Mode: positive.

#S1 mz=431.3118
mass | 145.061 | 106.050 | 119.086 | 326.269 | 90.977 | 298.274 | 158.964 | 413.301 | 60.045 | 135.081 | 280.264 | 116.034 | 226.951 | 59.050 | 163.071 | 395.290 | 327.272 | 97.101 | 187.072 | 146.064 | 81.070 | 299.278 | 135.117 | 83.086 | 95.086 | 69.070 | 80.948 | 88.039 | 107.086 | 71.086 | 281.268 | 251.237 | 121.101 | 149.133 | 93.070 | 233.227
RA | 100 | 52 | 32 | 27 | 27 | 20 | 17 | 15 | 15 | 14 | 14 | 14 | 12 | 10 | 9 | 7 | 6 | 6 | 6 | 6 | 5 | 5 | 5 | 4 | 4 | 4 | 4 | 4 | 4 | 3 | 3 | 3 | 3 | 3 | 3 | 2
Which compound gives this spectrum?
C22H43N2O6+; most likely C22H42N2O6 as [M+H]+. No structure assigned. Class: Carboxylic acids and derivatives. RT = 5.4 min.
Fragment ions: m/z 59.050 C3H7O+; m/z 60.045 C2H6NO+; m/z 69.070 C5H9+; m/z 81.070 C6H9+; m/z 83.086 C6H11+; m/z 95.086 C7H11+; m/z 97.101 C7H13+; m/z 106.050 C3H8NO3+; m/z 116.034 C4H6NO3+; m/z 119.086 C9H11+; m/z 135.081 C9H11O+; m/z 135.117 C10H15+; m/z 145.061 C5H9N2O3+; m/z 163.071 C5H11N2O4+; m/z 187.072 C7H11N2O4+; m/z 280.264 C18H34NO+; m/z 298.274 C18H36NO2+; m/z 326.269 C19H36NO3+; m/z 395.290 C22H39N2O4+ (loss of 2 H2O); m/z 413.301 C22H41N2O5+ (loss of H2O)
Structure candidates for C22H42N2O6 [M+H]+, most likely first: N-3-hydroxy-13-methyl-hexadecanoyl glycyl-serine, CC(C)CCCCCCCCCCCC(O)CC(=O)NCC(=O)NC(CO)C(=O)O, p=0.30; CCCCCCCCCCCCCCC(O)CC(=O)NCC(=O)NC(CO)C(=O)O (in silico), p=0.03; CCCC(C)CCCCCCCCCC(O)CC(=O)NCC(=O)NC(CO)C(=O)O, p=0.03; none of these, p=0.64

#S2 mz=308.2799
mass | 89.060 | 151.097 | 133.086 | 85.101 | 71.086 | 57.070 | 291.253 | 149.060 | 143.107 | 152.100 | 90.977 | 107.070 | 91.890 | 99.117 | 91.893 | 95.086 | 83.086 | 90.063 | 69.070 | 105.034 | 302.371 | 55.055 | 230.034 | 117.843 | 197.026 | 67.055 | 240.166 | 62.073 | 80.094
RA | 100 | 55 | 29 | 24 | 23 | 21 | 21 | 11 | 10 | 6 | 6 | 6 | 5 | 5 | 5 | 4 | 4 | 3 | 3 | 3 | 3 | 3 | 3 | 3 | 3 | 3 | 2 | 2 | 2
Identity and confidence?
C16H38NO4+; most likely C16H34O4 as [M+NH4]+. No structure assigned. RT = 5.4 min.
Fragment ions: m/z 57.070 C4H9+; m/z 71.086 C5H11+; m/z 85.101 C6H13+; m/z 95.086 C7H11+; m/z 99.117 C7H15+; m/z 107.070 C4H11O3+; m/z 143.107 C8H15O2+; m/z 151.097 C6H15O4+; m/z 291.253 C16H35O4+ (loss of NH3)
Structure candidates for C16H34O4 [M+NH4]+, most likely first: 2-[2-(2-decoxyethoxy)ethoxy]ethanol, CCCCCCCCCCOCCOCCOCCO, p=0.49; 2-[2-[2-(8-methylnonoxy)ethoxy]ethoxy]ethanol, CC(C)CCCCCCCOCCOCCOCCO, p=0.14; 2-[2-[2-(3-methylnonoxy)ethoxy]ethoxy]ethanol, CCCCCCC(C)CCOCCOCCOCCO, p=0.06; 2-[2-[2-(7-methylnonoxy)ethoxy]ethoxy]ethanol, CCC(C)CCCCCCOCCOCCOCCO, p=0.04; none of these, p=0.27

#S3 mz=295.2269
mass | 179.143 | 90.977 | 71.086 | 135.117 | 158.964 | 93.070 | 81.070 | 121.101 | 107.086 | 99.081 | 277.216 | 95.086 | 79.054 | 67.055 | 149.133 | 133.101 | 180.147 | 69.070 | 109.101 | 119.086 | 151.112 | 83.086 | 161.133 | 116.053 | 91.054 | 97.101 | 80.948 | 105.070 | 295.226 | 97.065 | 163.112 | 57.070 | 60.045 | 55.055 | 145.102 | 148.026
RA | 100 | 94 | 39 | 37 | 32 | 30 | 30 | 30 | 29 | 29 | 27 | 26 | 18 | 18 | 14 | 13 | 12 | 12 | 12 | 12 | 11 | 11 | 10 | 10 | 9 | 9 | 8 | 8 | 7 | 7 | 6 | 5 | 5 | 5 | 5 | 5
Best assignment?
C18H31O3+; most likely C18H30O3 as [M+H]+. No structure assigned. RT = 5.6 min.
Fragment ions: m/z 55.055 C4H7+; m/z 57.070 C4H9+; m/z 67.055 C5H7+; m/z 69.070 C5H9+; m/z 71.086 C5H11+; m/z 79.054 C6H7+; m/z 81.070 C6H9+; m/z 83.086 C6H11+; m/z 91.054 C7H7+; m/z 93.070 C7H9+; m/z 95.086 C7H11+; m/z 97.065 C6H9O+; m/z 97.101 C7H13+; m/z 99.081 C6H11O+; m/z 105.070 C8H9+; m/z 107.086 C8H11+; m/z 109.101 C8H13+; m/z 119.086 C9H11+; m/z 121.101 C9H13+; m/z 133.101 C10H13+; m/z 135.117 C10H15+; m/z 145.102 C11H13+; m/z 149.133 C11H17+; m/z 151.112 C10H15O+; m/z 161.133 C12H17+; m/z 163.112 C11H15O+; m/z 179.143 C12H19O+; m/z 277.216 C18H29O2+ (loss of H2O); m/z 295.226 C18H31O3+ precursor

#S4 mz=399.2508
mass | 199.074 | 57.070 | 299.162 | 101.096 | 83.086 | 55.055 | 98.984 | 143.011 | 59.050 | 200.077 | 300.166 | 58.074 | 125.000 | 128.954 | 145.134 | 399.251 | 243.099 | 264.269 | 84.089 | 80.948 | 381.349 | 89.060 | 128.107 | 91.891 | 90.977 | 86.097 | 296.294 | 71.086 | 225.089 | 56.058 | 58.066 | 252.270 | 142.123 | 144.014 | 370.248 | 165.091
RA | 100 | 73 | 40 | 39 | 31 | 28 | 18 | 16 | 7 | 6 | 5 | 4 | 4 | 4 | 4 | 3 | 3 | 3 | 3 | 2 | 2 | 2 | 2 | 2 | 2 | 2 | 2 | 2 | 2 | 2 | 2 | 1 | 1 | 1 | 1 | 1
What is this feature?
Tri(butoxyethyl)phosphate, CCCCOCCOP(=O)(OCCOCCCC)OCCOCCCC; C18H39O7P, [M+H]+. No standard was run. Class: Organic phosphoric acids and derivatives. RT = 5.6 min.
Fragment ions: m/z 55.055 C4H7+; m/z 57.070 C4H9+ (piece *CCCC); m/z 59.050 C3H7O+; m/z 83.086 C6H11+; m/z 98.984 H4O4P+; m/z 101.096 C6H13O+ (piece *CCOCCCC); m/z 125.000 C2H6O4P+; m/z 143.011 C2H8O5P+; m/z 199.074 C6H16O5P+; m/z 299.162 C12H28O6P+ (piece *OP(=O)(OCCOCCCC)OCCOCCCC); m/z 399.251 C18H40O7P+ precursor
Structure candidates for C18H39O7P [M+H]+, most likely first: Tri(butoxyethyl)phosphate, CCCCOCCOP(=O)(OCCOCCCC)OCCOCCCC, p=0.96; none of these, p=0.04

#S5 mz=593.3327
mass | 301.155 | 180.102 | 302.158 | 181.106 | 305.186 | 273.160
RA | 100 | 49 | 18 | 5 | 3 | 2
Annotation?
Ion formula C33H45N4O6+; adduct and structure open. Class: Tetrapyrroles and derivatives. RT = 5.8 min.
Fragment ions: m/z 180.102 C10H14NO2+; m/z 301.155 C17H21N2O3+

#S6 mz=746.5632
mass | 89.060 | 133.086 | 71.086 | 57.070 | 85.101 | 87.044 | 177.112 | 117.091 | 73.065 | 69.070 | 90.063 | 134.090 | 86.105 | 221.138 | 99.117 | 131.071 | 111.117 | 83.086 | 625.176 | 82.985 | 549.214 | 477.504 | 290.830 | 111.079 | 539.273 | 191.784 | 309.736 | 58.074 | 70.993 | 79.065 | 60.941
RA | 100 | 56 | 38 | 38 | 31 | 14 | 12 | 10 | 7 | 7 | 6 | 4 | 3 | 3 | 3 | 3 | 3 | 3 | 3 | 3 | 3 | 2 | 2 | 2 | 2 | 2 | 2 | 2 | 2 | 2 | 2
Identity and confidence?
C37H80NO13+; most likely C37H76O13 as [M+NH4]+. No structure assigned. Class: Organooxygen compounds. RT = 5.9 min.
Fragment ions: m/z 57.070 C4H9+; m/z 69.070 C5H9+; m/z 71.086 C5H11+; m/z 73.065 C4H9O+; m/z 85.101 C6H13+; m/z 87.044 C4H7O2+; m/z 89.060 C4H9O2+; m/z 117.091 C6H13O2+; m/z 133.086 C6H13O3+; m/z 177.112 C8H17O4+
Structure candidates for C37H76O13 [M+NH4]+, most likely first: CCCCCCCCCCCCCOCCOCCOCCOCCOCCOCCOCCOCCOCCOCCOCCOCCO, p=0.30; CC(C)CCCCCCCCCCOCCOCCOCCOCCOCCOCCOCCOCCOCCOCCOCCOCCO, p=0.06; none of these, p=0.64

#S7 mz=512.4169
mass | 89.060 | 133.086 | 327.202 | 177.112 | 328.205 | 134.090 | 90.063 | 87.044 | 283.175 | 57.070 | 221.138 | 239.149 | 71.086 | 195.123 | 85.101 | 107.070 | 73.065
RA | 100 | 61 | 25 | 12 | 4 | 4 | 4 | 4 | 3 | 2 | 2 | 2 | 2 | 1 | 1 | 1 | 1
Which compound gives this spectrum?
C26H58NO8+; most likely C26H54O8 as [M+NH4]+. No structure assigned. Class: Organooxygen compounds. RT = 5.9 min.
Fragment ions: m/z 89.060 C4H9O2+; m/z 133.086 C6H13O3+; m/z 177.112 C8H17O4+; m/z 327.202 C14H31O8+
Structure candidates for C26H54O8 [M+NH4]+, most likely first: Dodecylheptaglycol, CCCCCCCCCCCCOCCOCCOCCOCCOCCOCCOCCO, p=0.30; CCCCCCCCCCC(C)OCCOCCOCCOCCOCCOCCOCCO (in silico), p=0.05; none of these, p=0.65

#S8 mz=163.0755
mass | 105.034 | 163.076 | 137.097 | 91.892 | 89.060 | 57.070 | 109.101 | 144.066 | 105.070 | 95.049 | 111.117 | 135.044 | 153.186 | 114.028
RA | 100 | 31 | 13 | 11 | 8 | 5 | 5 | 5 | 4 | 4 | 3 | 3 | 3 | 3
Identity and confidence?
C10H11O2+; most likely C10H10O2 as [M+H]+. No structure assigned. RT = 6.0 min.
Fragment ions: m/z 105.034 C7H5O+ (loss of C3H6O); m/z 163.076 C10H11O2+ precursor
Structure candidates for C10H10O2 [M+H]+, most likely first: Allyl benzoate, C=CCOC(=O)c1ccccc1, p=0.32; Benzoylacetone, CC(=O)CC(=O)c1ccccc1, p=0.17; 1-(7-methoxycyclohepta-1,3,4,6-tetraen-1-yl)ethanone, COC1=CC=C=CC=C1C(C)=O, p=0.16; none of these, p=0.35

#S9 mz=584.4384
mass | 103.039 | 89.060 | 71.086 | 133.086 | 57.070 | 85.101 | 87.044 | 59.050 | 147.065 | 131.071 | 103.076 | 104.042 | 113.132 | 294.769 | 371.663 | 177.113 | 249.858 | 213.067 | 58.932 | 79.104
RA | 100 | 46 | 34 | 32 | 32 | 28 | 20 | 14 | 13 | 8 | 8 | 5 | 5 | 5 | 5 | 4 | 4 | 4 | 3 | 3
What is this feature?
C29H62NO10+; most likely C29H58O10 as [M+NH4]+. No structure assigned. RT = 6.1 min.
Fragment ions: m/z 57.070 C4H9+; m/z 59.050 C3H7O+; m/z 71.086 C5H11+; m/z 85.101 C6H13+; m/z 87.044 C4H7O2+; m/z 89.060 C4H9O2+; m/z 103.039 C4H7O3+; m/z 103.076 C5H11O2+; m/z 113.132 C8H17+; m/z 131.071 C6H11O3+; m/z 133.086 C6H13O3+; m/z 147.065 C6H11O4+; m/z 177.113 C8H17O4+
Structure candidates for C29H58O10 [M+NH4]+, most likely first: CCCCCCCCCCCCCOCCOCCOCCOCCOCCOCCOCCOCC(=O)O, p=0.50; none of these, p=0.50

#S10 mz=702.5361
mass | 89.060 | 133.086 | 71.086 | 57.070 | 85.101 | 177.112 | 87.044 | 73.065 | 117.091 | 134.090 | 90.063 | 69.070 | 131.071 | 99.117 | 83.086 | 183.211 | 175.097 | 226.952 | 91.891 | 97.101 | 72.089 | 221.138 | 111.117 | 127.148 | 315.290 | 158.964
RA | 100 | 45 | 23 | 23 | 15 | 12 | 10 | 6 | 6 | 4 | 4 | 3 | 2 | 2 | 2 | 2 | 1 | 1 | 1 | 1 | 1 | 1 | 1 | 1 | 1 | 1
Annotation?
C35H76NO12+; most likely C35H72O12 as [M+NH4]+. No structure assigned. RT = 6.1 min.
Fragment ions: m/z 57.070 C4H9+; m/z 71.086 C5H11+; m/z 73.065 C4H9O+; m/z 85.101 C6H13+; m/z 87.044 C4H7O2+; m/z 89.060 C4H9O2+; m/z 117.091 C6H13O2+; m/z 133.086 C6H13O3+; m/z 177.112 C8H17O4+
Structure candidates for C35H72O12 [M+NH4]+, most likely first: CCCCCCCCCCCCCOCCOCCOCCOCCOCCOCCOCCOCCOCCOCCOCCO, p=0.30; CC(C)CCCCCCCCCCOCCOCCOCCOCCOCCOCCOCCOCCOCCOCCOCCO, p=0.08; none of these, p=0.62

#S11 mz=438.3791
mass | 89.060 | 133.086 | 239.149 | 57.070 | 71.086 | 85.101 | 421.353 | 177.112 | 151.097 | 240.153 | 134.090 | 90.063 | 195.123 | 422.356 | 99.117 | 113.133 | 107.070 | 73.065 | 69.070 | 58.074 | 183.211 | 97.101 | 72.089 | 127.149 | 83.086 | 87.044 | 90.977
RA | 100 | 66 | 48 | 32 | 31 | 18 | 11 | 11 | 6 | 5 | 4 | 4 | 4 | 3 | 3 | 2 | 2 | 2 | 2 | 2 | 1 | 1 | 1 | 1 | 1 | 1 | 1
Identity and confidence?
C23H52NO6+; most likely C23H48O6 as [M+NH4]+. No structure assigned. Class: Organooxygen compounds. RT = 6.2 min.
Fragment ions: m/z 57.070 C4H9+; m/z 71.086 C5H11+; m/z 85.101 C6H13+; m/z 151.097 C6H15O4+; m/z 239.149 C10H23O6+; m/z 421.353 C23H49O6+ (loss of NH3)
Structure candidates for C23H48O6 [M+NH4]+, most likely first: 2-[2-[2-[2-(2-tridecoxyethoxy)ethoxy]ethoxy]ethoxy]ethanol, CCCCCCCCCCCCCOCCOCCOCCOCCOCCO, p=0.30; none of these, p=0.70

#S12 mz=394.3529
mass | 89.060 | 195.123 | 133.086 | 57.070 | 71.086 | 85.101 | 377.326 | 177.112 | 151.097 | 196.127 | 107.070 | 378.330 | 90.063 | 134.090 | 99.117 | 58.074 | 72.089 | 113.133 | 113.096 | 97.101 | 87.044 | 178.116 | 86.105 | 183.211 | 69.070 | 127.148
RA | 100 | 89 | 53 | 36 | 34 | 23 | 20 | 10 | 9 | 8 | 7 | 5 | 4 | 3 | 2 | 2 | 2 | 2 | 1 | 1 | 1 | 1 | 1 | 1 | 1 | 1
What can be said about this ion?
C21H48NO5+; most likely C21H44O5 as [M+NH4]+. No structure assigned. Class: Organooxygen compounds. RT = 6.3 min.
Fragment ions: m/z 57.070 C4H9+; m/z 71.086 C5H11+; m/z 85.101 C6H13+; m/z 107.070 C4H11O3+; m/z 151.097 C6H15O4+; m/z 195.123 C8H19O5+; m/z 377.326 C21H45O5+ (loss of NH3)
Structure candidates for C21H44O5 [M+NH4]+, most likely first: 2-[2-[2-(2-tridecoxyethoxy)ethoxy]ethoxy]ethanol, CCCCCCCCCCCCCOCCOCCOCCOCCO, p=0.30; 2-[2-[2-[2-(11-methyldodecoxy)ethoxy]ethoxy]ethoxy]ethanol, CC(C)CCCCCCCCCCOCCOCCOCCOCCO, p=0.05; none of these, p=0.65

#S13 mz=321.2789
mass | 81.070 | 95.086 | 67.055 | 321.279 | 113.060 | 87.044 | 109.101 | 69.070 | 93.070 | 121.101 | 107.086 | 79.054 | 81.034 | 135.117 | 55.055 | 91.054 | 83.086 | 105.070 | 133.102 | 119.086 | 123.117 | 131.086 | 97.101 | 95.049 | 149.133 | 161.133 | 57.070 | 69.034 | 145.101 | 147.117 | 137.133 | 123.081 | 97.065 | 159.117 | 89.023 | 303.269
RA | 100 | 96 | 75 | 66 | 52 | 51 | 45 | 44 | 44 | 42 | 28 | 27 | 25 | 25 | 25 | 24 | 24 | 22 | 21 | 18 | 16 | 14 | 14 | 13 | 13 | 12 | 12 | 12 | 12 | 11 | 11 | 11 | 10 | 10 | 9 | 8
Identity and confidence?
Ion formula C21H37O2+; adduct and structure open. RT = 6.3 min.
Fragment ions: m/z 55.055 C4H7+; m/z 57.070 C4H9+; m/z 67.055 C5H7+; m/z 69.034 C4H5O+; m/z 69.070 C5H9+; m/z 79.054 C6H7+; m/z 81.034 C5H5O+; m/z 81.070 C6H9+; m/z 83.086 C6H11+; m/z 87.044 C4H7O2+; m/z 91.054 C7H7+; m/z 93.070 C7H9+; m/z 95.049 C6H7O+; m/z 95.086 C7H11+; m/z 97.065 C6H9O+; m/z 97.101 C7H13+; m/z 105.070 C8H9+; m/z 107.086 C8H11+; m/z 109.101 C8H13+; m/z 113.060 C6H9O2+; m/z 119.086 C9H11+; m/z 121.101 C9H13+; m/z 123.081 C8H11O+; m/z 123.117 C9H15+; m/z 131.086 C10H11+; m/z 133.102 C10H13+; m/z 135.117 C10H15+; m/z 137.133 C10H17+; m/z 145.101 C11H13+; m/z 147.117 C11H15+; m/z 149.133 C11H17+; m/z 159.117 C12H15+; m/z 161.133 C12H17+; m/z 303.269 C21H35O+ (loss of H2O); m/z 321.279 C21H37O2+ precursor

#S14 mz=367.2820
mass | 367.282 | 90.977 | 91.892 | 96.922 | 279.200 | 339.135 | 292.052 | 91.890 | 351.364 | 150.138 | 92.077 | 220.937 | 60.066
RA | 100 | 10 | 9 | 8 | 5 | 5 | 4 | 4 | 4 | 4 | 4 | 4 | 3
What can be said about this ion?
No confident match or formula. RT = 6.3 min

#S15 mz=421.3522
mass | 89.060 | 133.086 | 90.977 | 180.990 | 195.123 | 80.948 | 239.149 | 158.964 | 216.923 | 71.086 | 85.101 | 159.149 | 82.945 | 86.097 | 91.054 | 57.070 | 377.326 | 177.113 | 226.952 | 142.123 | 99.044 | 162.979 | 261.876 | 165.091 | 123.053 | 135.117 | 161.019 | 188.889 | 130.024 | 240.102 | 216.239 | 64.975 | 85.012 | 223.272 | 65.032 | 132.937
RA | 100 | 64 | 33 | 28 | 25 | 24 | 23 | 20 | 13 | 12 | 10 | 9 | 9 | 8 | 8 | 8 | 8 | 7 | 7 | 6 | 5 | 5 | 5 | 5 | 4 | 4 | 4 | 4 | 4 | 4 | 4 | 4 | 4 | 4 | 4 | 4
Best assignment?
C23H49O6+; most likely C23H48O6 as [M+H]+. No structure assigned. Class: Organooxygen compounds. RT = 6.3 min.
Fragment ions: m/z 57.070 C4H9+; m/z 71.086 C5H11+; m/z 85.101 C6H13+; m/z 91.054 C7H7+; m/z 99.044 C5H7O2+; m/z 135.117 C10H15+; m/z 165.091 C10H13O2+; m/z 195.123 C8H19O5+; m/z 239.149 C10H23O6+; m/z 377.326 C21H45O5+ (loss of C2H4O)
Structure candidates for C23H48O6 [M+H]+, most likely first: 2-[2-[2-[2-(2-tridecoxyethoxy)ethoxy]ethoxy]ethoxy]ethanol, CCCCCCCCCCCCCOCCOCCOCCOCCOCCO, p=0.48; none of these, p=0.52

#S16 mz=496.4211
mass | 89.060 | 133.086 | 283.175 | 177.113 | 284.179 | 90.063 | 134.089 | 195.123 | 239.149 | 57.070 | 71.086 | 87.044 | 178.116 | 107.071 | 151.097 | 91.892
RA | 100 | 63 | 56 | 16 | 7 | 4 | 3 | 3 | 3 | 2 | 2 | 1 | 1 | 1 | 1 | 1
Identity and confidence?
C26H58NO7+; most likely C26H54O7 as [M+NH4]+. No structure assigned. Class: Organooxygen compounds. RT = 6.6 min.
Fragment ions: m/z 283.175 C12H27O7+
Structure candidates for C26H54O7 [M+NH4]+, most likely first: 3,6,9,12,15,18-Hexaoxadotriacontan-1-ol, CCCCCCCCCCCCCCOCCOCCOCCOCCOCCOCCO, p=0.30; CCCCCCCCCCCCC(C)OCCOCCOCCOCCOCCOCCO (in silico), p=0.07; none of these, p=0.63

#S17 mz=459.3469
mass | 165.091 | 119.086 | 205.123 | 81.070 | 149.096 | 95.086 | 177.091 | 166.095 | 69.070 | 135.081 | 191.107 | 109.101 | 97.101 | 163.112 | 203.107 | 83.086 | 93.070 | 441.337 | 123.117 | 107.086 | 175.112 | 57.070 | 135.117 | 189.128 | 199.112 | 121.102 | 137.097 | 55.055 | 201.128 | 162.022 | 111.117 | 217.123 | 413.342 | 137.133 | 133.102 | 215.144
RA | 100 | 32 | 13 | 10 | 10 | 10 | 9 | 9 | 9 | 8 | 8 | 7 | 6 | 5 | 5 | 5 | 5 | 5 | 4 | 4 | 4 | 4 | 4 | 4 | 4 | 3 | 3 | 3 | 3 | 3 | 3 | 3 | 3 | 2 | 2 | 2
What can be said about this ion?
Ion formula C29H47O4+; adduct and structure open. Class: Prenol lipids. RT = 6.7 min.
Fragment ions: m/z 57.070 C4H9+; m/z 69.070 C5H9+; m/z 81.070 C6H9+; m/z 83.086 C6H11+; m/z 93.070 C7H9+; m/z 95.086 C7H11+; m/z 97.101 C7H13+; m/z 107.086 C8H11+; m/z 109.101 C8H13+; m/z 119.086 C9H11+; m/z 123.117 C9H15+; m/z 135.081 C9H11O+; m/z 149.096 C10H13O+; m/z 163.112 C11H15O+; m/z 165.091 C10H13O2+; m/z 175.112 C12H15O+; m/z 177.091 C11H13O2+; m/z 191.107 C12H15O2+; m/z 203.107 C13H15O2+; m/z 205.123 C13H17O2+; m/z 441.337 C29H45O3+ (loss of H2O)

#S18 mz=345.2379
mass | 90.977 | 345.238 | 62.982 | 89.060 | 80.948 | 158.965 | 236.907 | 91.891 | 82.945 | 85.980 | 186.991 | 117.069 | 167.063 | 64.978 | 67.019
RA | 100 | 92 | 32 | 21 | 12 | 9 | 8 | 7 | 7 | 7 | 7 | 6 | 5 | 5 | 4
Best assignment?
Not annotated. RT = 6.7 min

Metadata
Organism or sample type: Homo sapiens
MS platform: Q Exactive
Study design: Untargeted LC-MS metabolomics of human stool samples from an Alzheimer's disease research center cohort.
Material: stool
Data set: U19 Stanford ADRC Samples
MassIVE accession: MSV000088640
